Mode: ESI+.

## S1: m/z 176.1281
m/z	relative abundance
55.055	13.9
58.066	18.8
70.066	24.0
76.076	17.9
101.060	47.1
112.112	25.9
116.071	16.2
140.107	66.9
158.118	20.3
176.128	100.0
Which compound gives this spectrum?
Assigned ions: 140.107 C8H14NO+, 101.060 C5H9O2+. Ion formula C8H18NO3+; adduct and structure open. Retention time: 21 s.

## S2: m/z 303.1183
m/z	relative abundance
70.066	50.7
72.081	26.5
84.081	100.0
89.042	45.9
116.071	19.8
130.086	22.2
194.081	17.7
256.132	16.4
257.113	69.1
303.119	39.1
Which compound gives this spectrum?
Fragment formulas: 257.113 C11H17N2O5+, 84.081 C5H10N+, 70.066 C4H8N+. Likely formula C12H18N2O7 ([M+H]+, ion C12H19N2O7+). Likely class: Carboxylic acids and derivatives. Retention time: 22 s.

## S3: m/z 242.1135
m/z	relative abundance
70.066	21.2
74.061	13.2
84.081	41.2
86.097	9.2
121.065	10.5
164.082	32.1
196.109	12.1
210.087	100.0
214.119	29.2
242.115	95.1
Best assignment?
Likely formula C10H15N3O4 ([M+H]+, ion C10H16N3O4+). Retention time: 29 s.

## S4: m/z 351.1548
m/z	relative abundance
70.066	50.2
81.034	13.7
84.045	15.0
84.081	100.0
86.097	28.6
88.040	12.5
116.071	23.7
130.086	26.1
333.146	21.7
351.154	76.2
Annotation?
Main product ions: 86.097 C5H12N+, 84.081 C5H10N+, 70.066 C4H8N+. Ion formula probably C17H23N2O6+. Retention time: 36 s.

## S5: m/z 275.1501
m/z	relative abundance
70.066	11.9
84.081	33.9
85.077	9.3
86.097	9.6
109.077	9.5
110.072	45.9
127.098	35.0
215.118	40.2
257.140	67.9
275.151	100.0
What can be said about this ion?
Peaks explained: 257.140 C14H17N4O+, 215.118 C13H15N2O+, 127.098 C5H11N4+, 110.072 C5H8N3+, 84.081 C5H10N+, 70.066 C4H8N+. Ion formula C14H19N4O2+; adduct and structure open. Retention time: 38 s.

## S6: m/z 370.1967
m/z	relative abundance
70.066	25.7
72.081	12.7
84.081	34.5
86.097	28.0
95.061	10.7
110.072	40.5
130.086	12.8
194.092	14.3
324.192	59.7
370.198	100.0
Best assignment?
Main product ions: 324.192 C16H26N3O4+, 194.092 C9H12N3O2+, 110.072 C5H8N3+, 86.097 C5H12N+, 84.081 C5H10N+, 70.066 C4H8N+. Formula C17H27N3O6 ([M+H]+), rings plus double bonds: 6. No structure assigned. Retention time: 124 s.

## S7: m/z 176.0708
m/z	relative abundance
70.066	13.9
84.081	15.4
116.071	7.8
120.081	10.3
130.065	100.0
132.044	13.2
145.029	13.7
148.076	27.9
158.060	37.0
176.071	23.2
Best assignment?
Fragment formulas: 158.060 C10H8NO+, 148.076 C9H10NO+, 145.029 C9H5O2+, 132.044 C8H6NO+, 130.065 C9H8N+, 120.081 C8H10N+. Likely formula C10H9NO2 ([M+H]+, ion C10H10NO2+). Retention time: 131 s.

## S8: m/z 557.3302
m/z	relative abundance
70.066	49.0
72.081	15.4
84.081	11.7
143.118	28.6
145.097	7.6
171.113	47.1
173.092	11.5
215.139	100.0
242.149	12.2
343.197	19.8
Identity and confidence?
Main product ions: 215.139 C10H19N2O3+, 171.113 C8H15N2O2+, 70.066 C4H8N+. Likely formula C25H44N6O8 ([M+H]+, ion C25H45N6O8+). Retention time: 136 s.

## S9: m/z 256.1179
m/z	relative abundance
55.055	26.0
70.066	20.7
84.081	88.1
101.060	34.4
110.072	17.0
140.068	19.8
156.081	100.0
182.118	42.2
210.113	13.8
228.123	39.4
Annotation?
Ion formula probably C12H18NO5+. Retention time: 142 s.

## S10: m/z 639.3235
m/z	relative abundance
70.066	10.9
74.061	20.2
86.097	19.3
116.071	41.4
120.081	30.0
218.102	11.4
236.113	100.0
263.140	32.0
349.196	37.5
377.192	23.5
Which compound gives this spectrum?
Likely formula C30H46N4O11 ([M+H]+, ion C30H47N4O11+). Likely class: Carboxylic acids and derivatives. Retention time: 182 s.
Possible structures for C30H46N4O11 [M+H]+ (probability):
  CC(C)CC(NC(=O)C(NCC(=O)C(O)C(O)C(O)CO)C(C)O)C(=O)NC(Cc1ccccc1)C(=O)N1CCCC1C(=O)O (in silico) (0.07)
  CCC(C)C(NC(=O)C(NCC(=O)C(O)C(O)C(O)CO)C(C)O)C(=O)NC(Cc1ccccc1)C(=O)N1CCCC1C(=O)O (in silico) (0.07)
  something else (0.86)

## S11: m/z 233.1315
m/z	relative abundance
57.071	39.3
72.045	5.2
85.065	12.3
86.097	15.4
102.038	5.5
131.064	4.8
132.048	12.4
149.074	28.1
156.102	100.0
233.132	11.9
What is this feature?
Assigned ions: 156.102 C8H14NO2+, 149.074 C5H13N2OS+, 132.048 C5H10NOS+, 86.097 C5H12N+, 85.065 C5H9O+, 57.071 C4H9+. Likely formula C10H20N2O2S ([M+H]+, ion C10H21N2O2S+). Likely class: Carboxylic acids and derivatives. Retention time: 225 s.
Possible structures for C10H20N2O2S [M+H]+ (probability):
  CCC(C)C(=O)NCCC(=O)NCCS (in silico) (0.15)
  something else (0.85)

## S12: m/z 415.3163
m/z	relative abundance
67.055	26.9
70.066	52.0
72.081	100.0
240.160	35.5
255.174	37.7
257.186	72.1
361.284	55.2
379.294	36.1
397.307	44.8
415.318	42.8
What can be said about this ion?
Peaks explained: 361.284 C22H37N2O2+, 257.186 C13H25N2O3+, 72.081 C4H10N+. Likely formula C22H42N2O5 ([M+H]+, ion C22H43N2O5+). Retention time: 226 s.

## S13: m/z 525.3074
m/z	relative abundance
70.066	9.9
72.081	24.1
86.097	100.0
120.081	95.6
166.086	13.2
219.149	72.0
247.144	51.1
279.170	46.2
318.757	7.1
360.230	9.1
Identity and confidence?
Fragment formulas: 120.081 C8H10N+, 86.097 C5H12N+. Likely formula C29H40N4O5 ([M+H]+, ion C29H41N4O5+). Retention time: 236 s.
Possible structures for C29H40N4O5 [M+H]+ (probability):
  CC(C)CC(NC(=O)C(NC(=O)C(N)Cc1ccccc1)C(C)C)C(=O)NC(Cc1ccccc1)C(=O)O (in silico) (0.18)
  CCC(C)C(NC(=O)C(NC(=O)C(N)Cc1ccccc1)C(C)C)C(=O)NC(Cc1ccccc1)C(=O)O (in silico) (0.05)
  something else (0.77)

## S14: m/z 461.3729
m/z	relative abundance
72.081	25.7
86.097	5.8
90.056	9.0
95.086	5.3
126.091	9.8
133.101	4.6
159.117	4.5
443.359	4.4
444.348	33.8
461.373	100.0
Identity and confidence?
Ion formula C28H49N2O3+; adduct and structure open. Likely class: Steroids and steroid derivatives. Retention time: 245 s.
Possible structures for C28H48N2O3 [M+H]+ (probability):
  CC(=CCC(=O)NCCCCN)C1CCC2C3C(O)CC4CC(O)CCC4(C)C3CCC12C (in silico) (0.18)
  something else (0.82)

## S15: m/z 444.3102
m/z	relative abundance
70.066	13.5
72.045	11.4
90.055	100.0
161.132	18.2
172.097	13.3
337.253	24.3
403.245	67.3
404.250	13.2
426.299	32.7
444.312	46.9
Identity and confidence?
Fragments: 337.253 C24H33O+, 161.132 C12H17+, 90.055 C3H8NO2+. Ion formula C27H42NO4+; adduct and structure open. Likely class: Steroids and steroid derivatives. Retention time: 249 s.

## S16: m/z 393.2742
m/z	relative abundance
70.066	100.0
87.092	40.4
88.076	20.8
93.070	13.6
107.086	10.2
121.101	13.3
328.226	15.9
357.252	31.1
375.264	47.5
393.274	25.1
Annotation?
Fragment formulas: 375.264 C22H35N2O3+, 88.076 C4H10NO+, 87.092 C4H11N2+, 70.066 C4H8N+. Likely formula C22H36N2O4 ([M+H]+, ion C22H37N2O4+). Retention time: 251 s.

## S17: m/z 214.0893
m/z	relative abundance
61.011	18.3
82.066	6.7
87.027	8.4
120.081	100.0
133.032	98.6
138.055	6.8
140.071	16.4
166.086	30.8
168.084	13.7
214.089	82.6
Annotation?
Peaks explained: 133.032 C5H9O2S+, 120.081 C8H10N+. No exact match. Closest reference: a known compound, CSCCC(NCCCc1ccccc1)C(=O)O ([M+H]+ 268.1366), shifted by -54.0470 (-C4H6). So [M+H]+ of C10H15NO2S. The link is tentative. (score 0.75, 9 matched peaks). Retention time: 257 s.

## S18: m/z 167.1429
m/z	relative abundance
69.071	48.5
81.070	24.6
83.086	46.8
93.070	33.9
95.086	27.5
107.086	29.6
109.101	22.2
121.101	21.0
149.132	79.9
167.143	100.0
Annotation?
Fragments: 149.132 C11H17+, 93.070 C7H9+, 83.086 C6H11+, 69.071 C5H9+. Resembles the [M+H-H2O]+ spectrum of Citronellic acid (CC(C)=CCCC(C)CC(=O)O, m/z 153.1274); the precursor differs by +CH2. That gives C11H19O+. Most simply one more CH2 (methylated form or homolog), position undetermined. The link is tentative. Retention time: 265 s.

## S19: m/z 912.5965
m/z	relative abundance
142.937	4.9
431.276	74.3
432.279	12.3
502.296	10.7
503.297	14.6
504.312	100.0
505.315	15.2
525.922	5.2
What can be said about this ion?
Unknown. Retention time: 283 s.

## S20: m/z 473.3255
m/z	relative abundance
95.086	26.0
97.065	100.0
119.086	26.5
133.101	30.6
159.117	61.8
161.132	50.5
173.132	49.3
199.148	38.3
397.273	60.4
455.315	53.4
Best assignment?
Peaks explained: 455.315 C29H43O4+, 397.273 C26H37O3+, 159.117 C12H15+, 97.065 C6H9O+. Ion formula C29H45O5+; adduct and structure open. Retention time: 290 s.

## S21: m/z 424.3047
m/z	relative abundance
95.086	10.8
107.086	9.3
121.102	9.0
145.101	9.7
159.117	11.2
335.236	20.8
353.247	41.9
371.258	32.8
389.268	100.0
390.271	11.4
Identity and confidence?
Fragments: 389.268 C24H37O4+, 371.258 C24H35O3+, 353.247 C24H33O2+. Ion formula C24H42NO5+; adduct and structure open. Likely class: Steroids and steroid derivatives. Retention time: 294 s.

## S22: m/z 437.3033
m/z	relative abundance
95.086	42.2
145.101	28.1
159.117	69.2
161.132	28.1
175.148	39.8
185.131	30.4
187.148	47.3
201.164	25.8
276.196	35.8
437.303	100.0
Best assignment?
Assigned ions: 187.148 C14H19+, 175.148 C13H19+, 159.117 C12H15+, 95.086 C7H11+. Ion formula C29H41O3+; adduct and structure open. Retention time: 299 s.

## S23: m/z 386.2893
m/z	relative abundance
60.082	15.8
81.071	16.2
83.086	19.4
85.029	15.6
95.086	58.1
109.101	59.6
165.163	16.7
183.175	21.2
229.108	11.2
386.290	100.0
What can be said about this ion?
Fragments: 183.175 C12H23O+, 109.101 C8H13+, 95.086 C7H11+, 83.086 C6H11+, 81.071 C6H9+, 60.082 C3H10N+. Ion formula C21H40NO5+; adduct and structure open. Retention time: 307 s.

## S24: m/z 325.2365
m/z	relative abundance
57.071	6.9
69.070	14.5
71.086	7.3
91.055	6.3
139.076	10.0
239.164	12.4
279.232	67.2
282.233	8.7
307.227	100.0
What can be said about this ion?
Peaks explained: 307.227 C19H31O3+, 279.232 C18H31O2+. Likely formula C19H32O4 ([M+H]+, ion C19H33O4+). Retention time: 359 s.

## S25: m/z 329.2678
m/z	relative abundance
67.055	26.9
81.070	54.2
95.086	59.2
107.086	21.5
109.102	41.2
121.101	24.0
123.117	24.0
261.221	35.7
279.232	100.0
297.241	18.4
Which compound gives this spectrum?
Assigned ions: 279.232 C18H31O2+, 95.086 C7H11+, 81.070 C6H9+. Likely formula C19H36O4 ([M+H]+, ion C19H37O4+). Retention time: 374 s.

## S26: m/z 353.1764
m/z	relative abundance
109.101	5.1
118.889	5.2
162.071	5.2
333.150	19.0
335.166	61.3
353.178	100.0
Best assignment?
Assigned ions: 335.166 C20H20FN4+, 162.071 C10H9FN+, 109.101 C8H13+. Best formula C20H21FN4O as [M+H]+; not identified further. Retention time: 387 s.

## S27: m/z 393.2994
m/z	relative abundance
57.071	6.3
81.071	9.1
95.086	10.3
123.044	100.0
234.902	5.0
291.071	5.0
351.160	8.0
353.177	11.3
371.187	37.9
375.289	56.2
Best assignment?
Main product ions: 375.289 C24H39O3+, 123.044 C7H7O2+, 95.086 C7H11+. Likely formula C24H40O4 ([M+H]+, ion C24H41O4+). Retention time: 430 s.
Possible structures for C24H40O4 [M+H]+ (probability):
  O=C(O)CCCCCCCCCCCCCCCCCc1cc(O)cc(O)c1 (in silico) (0.07)
  Dihydromerulinic acid A, CCCCCCCCCCCCCCCCCc1cc(O)cc(O)c1C(=O)O (0.06)
  18-(2,6-dihydroxyphenyl)octadecanoic acid, O=C(O)CCCCCCCCCCCCCCCCCc1c(O)cccc1O (0.03)
  something else (0.84)

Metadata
Organism or sample type: Rattus norvegicus
Mass spectrometer: Q Exactive
Preparation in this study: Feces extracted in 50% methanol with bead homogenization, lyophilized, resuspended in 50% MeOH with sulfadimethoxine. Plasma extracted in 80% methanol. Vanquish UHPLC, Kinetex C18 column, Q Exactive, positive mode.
Material: feces
Extract: methanol-water methanol-water (1:1)
Treatment: prebiotic diet (GOS and polydextrose)
Time: time point 1
Method: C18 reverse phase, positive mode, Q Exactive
Strain: Sprague Dawley
Latitude and longitude as deposited: 42.06 N, 87.67 W
Dataset: ONR Primary - Stool and Plasma
Repository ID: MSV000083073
